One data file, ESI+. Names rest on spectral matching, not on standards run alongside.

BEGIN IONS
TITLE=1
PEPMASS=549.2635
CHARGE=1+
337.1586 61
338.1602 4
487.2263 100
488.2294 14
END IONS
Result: No confident match or formula. Observed at 308 s.

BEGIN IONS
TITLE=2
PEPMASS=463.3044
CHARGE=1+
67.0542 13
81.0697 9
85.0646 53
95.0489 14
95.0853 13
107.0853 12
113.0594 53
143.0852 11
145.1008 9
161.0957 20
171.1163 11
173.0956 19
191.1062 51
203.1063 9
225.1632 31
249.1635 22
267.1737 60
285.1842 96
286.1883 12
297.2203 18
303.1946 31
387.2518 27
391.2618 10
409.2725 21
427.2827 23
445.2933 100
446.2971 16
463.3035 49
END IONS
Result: Composition C27H43O6+; not identified further. (p = 1.00). Observed at 308 s.
Annotated peaks: 67.0542: C5H7+; 81.0697: C6H9+; 85.0646: C5H9O+; 95.0489: C6H7O+; 95.0853: C7H11+; 107.0853: C8H11+; 113.0594: C6H9O2+; 143.0852: C11H11+; 145.1008: C11H13+; 161.0957: C11H13O+; 171.1163: C13H15+; 173.0956: C12H13O+; 191.1062: C12H15O2+; 203.1063: C13H15O2+; 225.1632: C17H21+; 249.1635: C19H21+; 285.1842: C19H25O2+; 297.2203: C21H29O+; 303.1946: C19H27O3+; 387.2518: C24H35O4+; 391.2618: C27H35O2+; 409.2725: C27H37O3+; 427.2827: C27H39O4+; 445.2933: C27H41O5+; 463.3035: precursor

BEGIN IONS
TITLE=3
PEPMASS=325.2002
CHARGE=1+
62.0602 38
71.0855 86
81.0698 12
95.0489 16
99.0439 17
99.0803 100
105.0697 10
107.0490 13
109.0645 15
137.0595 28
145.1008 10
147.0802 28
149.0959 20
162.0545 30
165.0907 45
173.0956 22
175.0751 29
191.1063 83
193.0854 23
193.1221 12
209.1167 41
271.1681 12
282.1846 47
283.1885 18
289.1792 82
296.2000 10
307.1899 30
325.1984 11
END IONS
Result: Composition C18H29O5+; not identified further. (p = 1.00). Observed at 313 s.
Possible structures for C18H28O5 [M+H]+ (probability): 0.11 CCCCCC(=O)CCC1C(=O)CC(O)C1CC=CCC(=O)O; 0.89 none of these
Annotated peaks: 71.0855: C5H11+; 81.0698: C6H9+; 95.0489: C6H7O+; 99.0439: C5H7O2+; 99.0803: C6H11O+; 105.0697: C8H9+; 107.0490: C7H7O+; 109.0645: C7H9O+; 137.0595: C8H9O2+; 145.1008: C11H13+; 147.0802: C10H11O+; 149.0959: C10H13O+; 165.0907: C10H13O2+; 173.0956: C12H13O+; 175.0751: C11H11O2+; 191.1063: C12H15O2+; 193.0854: C11H13O3+; 193.1221: C12H17O2+; 209.1167: C12H17O3+; 271.1681: C18H23O2+; 289.1792: C18H25O3+; 307.1899: C18H27O4+; 325.1984: precursor

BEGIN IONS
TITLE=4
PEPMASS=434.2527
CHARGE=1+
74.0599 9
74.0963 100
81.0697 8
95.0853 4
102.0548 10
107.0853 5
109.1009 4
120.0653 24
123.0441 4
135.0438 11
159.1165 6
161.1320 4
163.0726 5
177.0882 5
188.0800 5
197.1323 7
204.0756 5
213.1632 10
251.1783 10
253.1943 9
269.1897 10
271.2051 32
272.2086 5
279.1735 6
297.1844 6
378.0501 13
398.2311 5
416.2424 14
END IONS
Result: Ion C24H36NO6+, likely [M+H]+ of C24H35NO6; structure open. (p = 0.73). Observed at 318 s.
Annotated peaks: 74.0599: C3H8NO+; 74.0963: C4H12N+; 81.0697: C6H9+; 95.0853: C7H11+; 102.0548: C4H8NO2+; 107.0853: C8H11+; 109.1009: C8H13+; 120.0653: C4H10NO3+; 135.0438: C8H7O2+; 159.1165: C12H15+; 161.1320: C12H17+; 197.1323: C15H17+; 213.1632: C16H21+; 251.1783: C19H23+; 253.1943: C19H25+; 269.1897: C19H25O+; 271.2051: C19H27O+; 297.1844: C20H25O2+; 398.2311: C24H32NO4+; 416.2424: C24H34NO5+

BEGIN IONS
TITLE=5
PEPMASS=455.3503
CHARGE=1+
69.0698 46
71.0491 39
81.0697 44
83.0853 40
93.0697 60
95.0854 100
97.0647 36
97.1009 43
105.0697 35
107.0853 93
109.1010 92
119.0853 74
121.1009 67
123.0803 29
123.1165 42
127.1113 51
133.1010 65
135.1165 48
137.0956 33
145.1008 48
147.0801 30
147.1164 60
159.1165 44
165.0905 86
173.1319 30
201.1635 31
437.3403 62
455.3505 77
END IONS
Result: Ion C30H47O3+, likely [M+H]+ of C30H46O3; structure open. (p = 0.84). Observed at 320 s.
Annotated peaks: 69.0698: C5H9+; 71.0491: C4H7O+; 81.0697: C6H9+; 83.0853: C6H11+; 93.0697: C7H9+; 95.0854: C7H11+; 97.0647: C6H9O+; 97.1009: C7H13+; 105.0697: C8H9+; 107.0853: C8H11+; 109.1010: C8H13+; 119.0853: C9H11+; 121.1009: C9H13+; 123.0803: C8H11O+; 123.1165: C9H15+; 127.1113: C8H15O+; 133.1010: C10H13+; 135.1165: C10H15+; 137.0956: C9H13O+; 145.1008: C11H13+; 147.0801: C10H11O+; 147.1164: C11H15+; 159.1165: C12H15+; 165.0905: C10H13O2+; 173.1319: C13H17+; 201.1635: C15H21+; 437.3403: C30H45O2+; 455.3505: precursor

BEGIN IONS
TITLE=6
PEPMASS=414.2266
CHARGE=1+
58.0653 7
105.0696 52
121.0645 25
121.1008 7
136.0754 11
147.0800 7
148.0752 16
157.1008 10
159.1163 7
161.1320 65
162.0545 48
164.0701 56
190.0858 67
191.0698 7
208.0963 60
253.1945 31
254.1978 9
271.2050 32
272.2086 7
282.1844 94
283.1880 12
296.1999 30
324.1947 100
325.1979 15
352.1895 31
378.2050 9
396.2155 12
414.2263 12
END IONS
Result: Composition C24H32NO5+; not identified further. (p = 0.95). Observed at 313 s.
Annotated peaks: 58.0653: C3H8N+; 105.0696: C8H9+; 121.0645: C8H9O+; 121.1008: C9H13+; 136.0754: C8H10NO+; 147.0800: C10H11O+; 148.0752: C9H10NO+; 157.1008: C12H13+; 159.1163: C12H15+; 161.1320: C12H17+; 162.0545: C9H8NO2+; 164.0701: C9H10NO2+; 190.0858: C11H12NO2+; 191.0698: C11H11O3+; 208.0963: C11H14NO3+; 253.1945: C19H25+; 271.2050: C19H27O+; 282.1844: C19H24NO+; 296.1999: C20H26NO+; 324.1947: C21H26NO2+; 352.1895: C22H26NO3+; 378.2050: C24H28NO3+; 396.2155: C24H30NO4+; 414.2263: precursor

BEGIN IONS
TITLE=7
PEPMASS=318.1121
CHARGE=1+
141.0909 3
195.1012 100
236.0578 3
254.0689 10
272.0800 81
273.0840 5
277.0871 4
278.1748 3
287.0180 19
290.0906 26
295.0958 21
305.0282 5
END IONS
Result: Unassigned. Observed at 319 s.

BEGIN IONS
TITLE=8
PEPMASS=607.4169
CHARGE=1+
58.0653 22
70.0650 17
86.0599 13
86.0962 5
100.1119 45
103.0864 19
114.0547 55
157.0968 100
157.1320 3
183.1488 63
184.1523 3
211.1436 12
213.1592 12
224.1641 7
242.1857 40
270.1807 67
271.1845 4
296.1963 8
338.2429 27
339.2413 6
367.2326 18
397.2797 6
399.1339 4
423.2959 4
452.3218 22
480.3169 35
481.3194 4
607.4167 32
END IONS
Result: Ion C31H55N6O6+, likely [M+H]+ of C31H54N6O6; structure open. (p = 0.99). Observed at 316 s.
Annotated peaks: 58.0653: C3H8N+; 70.0650: C4H8N+; 86.0599: C4H8NO+; 86.0962: C5H12N+; 100.1119: C6H14N+; 103.0864: C4H11N2O+; 114.0547: C5H8NO2+; 157.0968: C7H13N2O2+; 183.1488: C10H19N2O+; 211.1436: C11H19N2O2+; 213.1592: C11H21N2O2+; 224.1641: C13H22NO2+; 242.1857: C12H24N3O2+; 270.1807: C13H24N3O3+; 296.1963: C15H26N3O3+; 338.2429: C18H32N3O3+; 367.2326: C18H31N4O4+; 397.2797: C20H37N4O4+; 452.3218: C23H42N5O4+; 480.3169: C24H42N5O5+; 607.4167: precursor

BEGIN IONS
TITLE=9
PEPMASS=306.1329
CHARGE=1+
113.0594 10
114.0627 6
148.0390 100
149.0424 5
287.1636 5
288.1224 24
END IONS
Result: Ion C16H20NO5+, likely [M+H]+ of C16H19NO5; structure open. (p = 0.92). Observed at 319 s.
Annotated peaks: 113.0594: C6H9O2+; 148.0390: C8H6NO2+; 288.1224: C16H18NO4+

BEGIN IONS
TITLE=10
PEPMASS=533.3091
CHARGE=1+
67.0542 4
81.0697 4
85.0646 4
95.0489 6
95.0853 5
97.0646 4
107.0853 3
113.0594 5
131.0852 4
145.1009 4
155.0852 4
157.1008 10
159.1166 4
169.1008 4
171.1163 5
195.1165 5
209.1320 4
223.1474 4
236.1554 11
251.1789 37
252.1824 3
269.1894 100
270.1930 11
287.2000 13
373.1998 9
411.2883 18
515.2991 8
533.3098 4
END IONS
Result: Best ion formula, uncertain: C30H45O8+. (p = 0.77). Observed at 312 s.
Annotated peaks: 81.0697: C6H9+; 85.0646: C5H9O+; 95.0489: C6H7O+; 95.0853: C7H11+; 97.0646: C6H9O+; 113.0594: C6H9O2+; 145.1009: C11H13+; 157.1008: C12H13+; 171.1163: C13H15+; 195.1165: C15H15+; 209.1320: C16H17+; 236.1554: C18H20+•; 251.1789: C19H23+; 269.1894: C19H25O+; 287.2000: C19H27O2+; 373.1998: C22H29O5+; 411.2883: C27H39O3+; 515.2991: C30H43O7+; 533.3098: precursor

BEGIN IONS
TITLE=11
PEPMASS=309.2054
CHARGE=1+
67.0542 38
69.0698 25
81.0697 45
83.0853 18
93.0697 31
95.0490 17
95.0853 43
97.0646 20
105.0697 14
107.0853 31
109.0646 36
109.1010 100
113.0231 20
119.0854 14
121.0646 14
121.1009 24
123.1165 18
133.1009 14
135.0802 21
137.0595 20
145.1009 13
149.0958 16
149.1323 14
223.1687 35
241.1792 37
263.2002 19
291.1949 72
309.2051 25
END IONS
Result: Composition C18H29O4+; not identified further. (p = 1.00). Observed at 318 s.
Annotated peaks: 67.0542: C5H7+; 69.0698: C5H9+; 81.0697: C6H9+; 83.0853: C6H11+; 93.0697: C7H9+; 95.0490: C6H7O+; 95.0853: C7H11+; 97.0646: C6H9O+; 105.0697: C8H9+; 107.0853: C8H11+; 109.0646: C7H9O+; 109.1010: C8H13+; 113.0231: C5H5O3+; 119.0854: C9H11+; 121.0646: C8H9O+; 121.1009: C9H13+; 123.1165: C9H15+; 133.1009: C10H13+; 135.0802: C9H11O+; 137.0595: C8H9O2+; 145.1009: C11H13+; 149.0958: C10H13O+; 149.1323: C11H17+; 223.1687: C14H23O2+; 241.1792: C14H25O3+; 263.2002: C17H27O2+; 291.1949: C18H27O3+; 309.2051: precursor

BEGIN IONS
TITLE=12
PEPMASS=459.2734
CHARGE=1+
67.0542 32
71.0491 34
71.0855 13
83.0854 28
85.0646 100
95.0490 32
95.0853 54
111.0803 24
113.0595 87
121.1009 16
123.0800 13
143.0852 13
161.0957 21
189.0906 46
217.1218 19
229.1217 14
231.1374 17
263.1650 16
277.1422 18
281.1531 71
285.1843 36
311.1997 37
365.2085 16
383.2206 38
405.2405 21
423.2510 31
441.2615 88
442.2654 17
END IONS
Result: Composition C27H39O6+; not identified further. (p = 0.98). Observed at 317 s.
Annotated peaks: 67.0542: C5H7+; 71.0491: C4H7O+; 71.0855: C5H11+; 83.0854: C6H11+; 85.0646: C5H9O+; 95.0490: C6H7O+; 95.0853: C7H11+; 111.0803: C7H11O+; 113.0595: C6H9O2+; 121.1009: C9H13+; 123.0800: C8H11O+; 143.0852: C11H11+; 161.0957: C11H13O+; 189.0906: C12H13O2+; 217.1218: C14H17O2+; 229.1217: C15H17O2+; 231.1374: C15H19O2+; 277.1422: C16H21O4+; 281.1531: C19H21O2+; 285.1843: C19H25O2+; 311.1997: C21H27O2+; 383.2206: C24H31O4+; 405.2405: C27H33O3+; 423.2510: C27H35O4+; 441.2615: C27H37O5+

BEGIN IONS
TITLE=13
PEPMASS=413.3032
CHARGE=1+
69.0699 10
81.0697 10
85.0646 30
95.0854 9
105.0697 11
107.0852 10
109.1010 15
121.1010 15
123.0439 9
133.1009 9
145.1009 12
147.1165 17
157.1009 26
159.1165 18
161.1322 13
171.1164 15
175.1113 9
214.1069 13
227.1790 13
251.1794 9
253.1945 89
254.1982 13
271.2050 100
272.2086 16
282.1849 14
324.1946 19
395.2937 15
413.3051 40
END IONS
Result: Composition C27H41O3+; not identified further. Class: Steroids and steroid derivatives. (p = 0.99). Observed at 320 s.
Annotated peaks: 69.0699: C5H9+; 81.0697: C6H9+; 85.0646: C5H9O+; 95.0854: C7H11+; 105.0697: C8H9+; 107.0852: C8H11+; 109.1010: C8H13+; 121.1010: C9H13+; 123.0439: C7H7O2+; 133.1009: C10H13+; 145.1009: C11H13+; 147.1165: C11H15+; 157.1009: C12H13+; 159.1165: C12H15+; 161.1322: C12H17+; 171.1164: C13H15+; 175.1113: C12H15O+; 227.1790: C17H23+; 251.1794: C19H23+; 253.1945: C19H25+; 271.2050: C19H27O+; 395.2937: C27H39O2+; 413.3051: precursor

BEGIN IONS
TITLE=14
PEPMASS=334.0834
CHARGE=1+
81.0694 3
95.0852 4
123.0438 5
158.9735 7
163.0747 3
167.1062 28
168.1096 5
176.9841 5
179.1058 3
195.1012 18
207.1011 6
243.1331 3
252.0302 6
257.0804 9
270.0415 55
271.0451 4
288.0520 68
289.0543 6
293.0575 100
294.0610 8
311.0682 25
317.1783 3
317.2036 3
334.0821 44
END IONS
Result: Not annotated. Observed at 308 s.

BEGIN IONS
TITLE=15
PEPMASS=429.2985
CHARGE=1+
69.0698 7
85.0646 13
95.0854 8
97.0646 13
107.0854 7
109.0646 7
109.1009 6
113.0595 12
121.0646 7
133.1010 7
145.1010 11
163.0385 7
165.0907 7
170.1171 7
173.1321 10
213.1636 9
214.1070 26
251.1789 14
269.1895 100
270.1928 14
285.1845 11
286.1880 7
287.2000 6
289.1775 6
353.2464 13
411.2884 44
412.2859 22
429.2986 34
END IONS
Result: Composition C27H41O4+; not identified further. Class: Steroids and steroid derivatives. (p = 1.00). Observed at 318 s.
Annotated peaks: 69.0698: C5H9+; 85.0646: C5H9O+; 95.0854: C7H11+; 97.0646: C6H9O+; 107.0854: C8H11+; 109.0646: C7H9O+; 109.1009: C8H13+; 113.0595: C6H9O2+; 121.0646: C8H9O+; 133.1010: C10H13+; 145.1010: C11H13+; 163.0385: C9H7O3+; 165.0907: C10H13O2+; 173.1321: C13H17+; 213.1636: C16H21+; 251.1789: C19H23+; 269.1895: C19H25O+; 285.1845: C19H25O2+; 287.2000: C19H27O2+; 353.2464: C24H33O2+; 411.2884: C27H39O3+; 429.2986: precursor

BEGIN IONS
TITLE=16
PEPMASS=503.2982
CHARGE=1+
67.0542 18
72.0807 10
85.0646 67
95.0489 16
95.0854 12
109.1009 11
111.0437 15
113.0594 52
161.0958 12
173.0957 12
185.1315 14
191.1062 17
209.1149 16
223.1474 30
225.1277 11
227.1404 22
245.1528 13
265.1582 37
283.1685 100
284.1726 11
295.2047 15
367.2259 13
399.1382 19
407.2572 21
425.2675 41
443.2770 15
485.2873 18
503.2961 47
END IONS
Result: Composition C29H43O7+; not identified further. Class: Steroids and steroid derivatives. (p = 1.00). Observed at 310 s.
Annotated peaks: 67.0542: C5H7+; 85.0646: C5H9O+; 95.0489: C6H7O+; 95.0854: C7H11+; 109.1009: C8H13+; 111.0437: C6H7O2+; 113.0594: C6H9O2+; 161.0958: C11H13O+; 173.0957: C12H13O+; 185.1315: C14H17+; 191.1062: C12H15O2+; 223.1474: C17H19+; 225.1277: C16H17O+; 245.1528: C16H21O2+; 265.1582: C19H21O+; 283.1685: C19H23O2+; 295.2047: C21H27O+; 367.2259: C24H31O3+; 407.2572: C27H35O3+; 425.2675: C27H37O4+; 443.2770: C27H39O5+; 485.2873: C29H41O6+; 503.2961: precursor

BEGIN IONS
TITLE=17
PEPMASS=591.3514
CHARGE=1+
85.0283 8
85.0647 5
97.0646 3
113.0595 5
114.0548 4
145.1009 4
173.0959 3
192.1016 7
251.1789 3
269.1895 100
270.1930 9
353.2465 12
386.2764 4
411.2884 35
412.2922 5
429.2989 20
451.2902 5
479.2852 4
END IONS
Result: Ion C33H51O9+, likely [M+H]+ of C33H50O9; structure open. Class: Steroids and steroid derivatives. (p = 0.97). Observed at 317 s.
Annotated peaks: 85.0283: C4H5O2+; 85.0647: C5H9O+; 113.0595: C6H9O2+; 269.1895: C19H25O+; 353.2465: C24H33O2+; 411.2884: C27H39O3+; 429.2989: C27H41O4+; 451.2902: C22H43O9+

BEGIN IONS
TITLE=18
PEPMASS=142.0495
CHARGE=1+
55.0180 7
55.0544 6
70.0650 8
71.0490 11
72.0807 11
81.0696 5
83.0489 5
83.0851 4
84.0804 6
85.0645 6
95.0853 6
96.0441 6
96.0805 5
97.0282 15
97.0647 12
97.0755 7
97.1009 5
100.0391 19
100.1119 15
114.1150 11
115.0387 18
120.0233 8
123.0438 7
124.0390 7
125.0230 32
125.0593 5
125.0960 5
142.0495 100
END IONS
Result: Composition C6H8NO3+; not identified further. (p = 0.99). Observed at 320 s.
Annotated peaks: 55.0180: C3H3O+; 55.0544: C4H7+; 70.0650: C4H8N+; 71.0490: C4H7O+; 83.0489: C5H7O+; 96.0441: C5H6NO+; 97.0282: C5H5O2+; 100.0391: C4H6NO2+; 115.0387: C5H7O3+; 124.0390: C6H6NO2+; 125.0230: C6H5O3+; 142.0495: precursor

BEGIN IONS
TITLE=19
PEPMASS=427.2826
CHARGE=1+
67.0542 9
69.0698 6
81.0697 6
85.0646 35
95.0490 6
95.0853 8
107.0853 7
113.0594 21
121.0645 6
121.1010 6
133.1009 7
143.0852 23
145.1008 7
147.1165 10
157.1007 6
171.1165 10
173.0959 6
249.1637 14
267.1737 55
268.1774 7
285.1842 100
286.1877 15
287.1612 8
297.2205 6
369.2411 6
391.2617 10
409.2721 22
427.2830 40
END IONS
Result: Composition C27H39O4+; not identified further. (p = 1.00). Observed at 307 s.
Annotated peaks: 67.0542: C5H7+; 69.0698: C5H9+; 81.0697: C6H9+; 85.0646: C5H9O+; 95.0490: C6H7O+; 95.0853: C7H11+; 107.0853: C8H11+; 113.0594: C6H9O2+; 121.0645: C8H9O+; 121.1010: C9H13+; 133.1009: C10H13+; 143.0852: C11H11+; 145.1008: C11H13+; 147.1165: C11H15+; 157.1007: C12H13+; 171.1165: C13H15+; 173.0959: C12H13O+; 249.1637: C19H21+; 267.1737: C19H23O+; 285.1842: C19H25O2+; 297.2205: C21H29O+; 369.2411: C24H33O3+; 391.2617: C27H35O2+; 409.2721: C27H37O3+; 427.2830: precursor

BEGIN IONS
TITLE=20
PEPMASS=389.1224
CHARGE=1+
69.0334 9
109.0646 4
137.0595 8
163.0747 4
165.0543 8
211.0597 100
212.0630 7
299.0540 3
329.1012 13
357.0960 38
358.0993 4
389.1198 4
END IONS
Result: C20H20O8, seen as [M+H]+. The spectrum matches 3-O-methylfunicone, CC=Cc1occ(C(=O)c2c(OC)cc(OC)cc2C(=O)OC)c(=O)c1OC (MSI level 2). Belongs to Organooxygen compounds. Observed at 313 s.
Annotated peaks: 69.0334: C4H5O+; 109.0646: C7H9O+; 137.0595: C8H9O2+; 165.0543: C9H9O3+ (piece *c1coc(C=CC)c(OC)c1=O); 211.0597: C10H11O5+; 299.0540: C16H11O6+; 329.1012: C18H17O6+ (piece *c1cc(OC)cc(OC)c1C(=O)c1coc(C=CC)c(OC)c1=O); 357.0960: C19H17O7+; 389.1198: precursor

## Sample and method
Species: Alternaria
MS platform: Q Exactive
Extract: ethyl acetate
Material: fungal culture extract
Time: 3 weeks
Method: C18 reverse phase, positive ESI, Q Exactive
Dataset: Chemical and Genetic Fungal Diversity
Tags: LCMS, ALTERNARIA
